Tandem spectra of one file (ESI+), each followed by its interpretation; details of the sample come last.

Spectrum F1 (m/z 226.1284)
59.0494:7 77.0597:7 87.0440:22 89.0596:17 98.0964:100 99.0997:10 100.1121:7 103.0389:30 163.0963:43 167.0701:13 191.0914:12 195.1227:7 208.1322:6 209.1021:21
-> Composition C8H20NO6+; not identified further. tR 0.5 min.
Peak formulas, by exact mass: 209.1021 C8H17O6+ (loss of NH3) | 191.0914 C8H15O5+ (loss of H2O + NH3) | 163.0963 C7H15O4+ (loss of CH5NO2) | 103.0389 C4H7O3+ (loss of C4H13NO3) | 89.0596 C4H9O2+ (loss of C4H11NO4) | 87.0440 C4H7O2+ (loss of C4H13NO4) | 77.0597 C3H9O2+ (loss of C5H11NO4) | 59.0494 C3H7O+ (loss of C5H13NO5)

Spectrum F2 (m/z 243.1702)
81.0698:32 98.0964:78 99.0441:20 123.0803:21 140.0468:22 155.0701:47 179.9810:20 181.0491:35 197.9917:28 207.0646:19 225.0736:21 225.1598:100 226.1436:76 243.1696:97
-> Likely formula C12H22N2O3 ([M+H]+, ion C12H23N2O3+). tR 0.5 min.
Peak formulas, by exact mass: 243.1696 C12H23N2O3+ (precursor) | 226.1436 C12H20NO3+ (loss of NH3) | 225.1598 C12H21N2O2+ (loss of H2O) | 155.0701 C8H11O3+ (loss of C4H12N2) | 140.0468 C7H8O3+• | 123.0803 C8H11O+ (loss of C4H12N2O2) | 99.0441 C5H7O2+ (loss of C7H16N2O) | 98.0964 C6H12N+ (loss of C6H11NO3) | 81.0698 C6H9+ (loss of C6H14N2O3)

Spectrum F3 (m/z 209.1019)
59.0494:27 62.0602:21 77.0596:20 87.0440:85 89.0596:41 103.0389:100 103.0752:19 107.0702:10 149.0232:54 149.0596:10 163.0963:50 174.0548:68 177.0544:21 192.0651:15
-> Composition C8H17O6+; not identified further. tR 0.5 min.
Peak formulas, by exact mass: 163.0963 C7H15O4+ (loss of CH2O2) | 107.0702 C4H11O3+ (loss of C4H6O3) | 103.0752 C5H11O2+ (loss of C3H6O4) | 103.0389 C4H7O3+ (loss of C4H10O3) | 89.0596 C4H9O2+ (loss of C4H8O4) | 87.0440 C4H7O2+ (loss of C4H10O4) | 77.0596 C3H9O2+ (loss of C5H8O4) | 59.0494 C3H7O+ (loss of C5H10O5)

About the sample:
Source given for the study: built environment
Acquired on: Q Exactive
Surface location: floor_addIfOfficeOrLab
Setting: office building
Material: vinyl surface swab
Method: C18 positive ESI Q Exactive Plus
Extract: 50% ethanol
Data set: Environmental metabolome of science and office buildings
Keywords: built environment
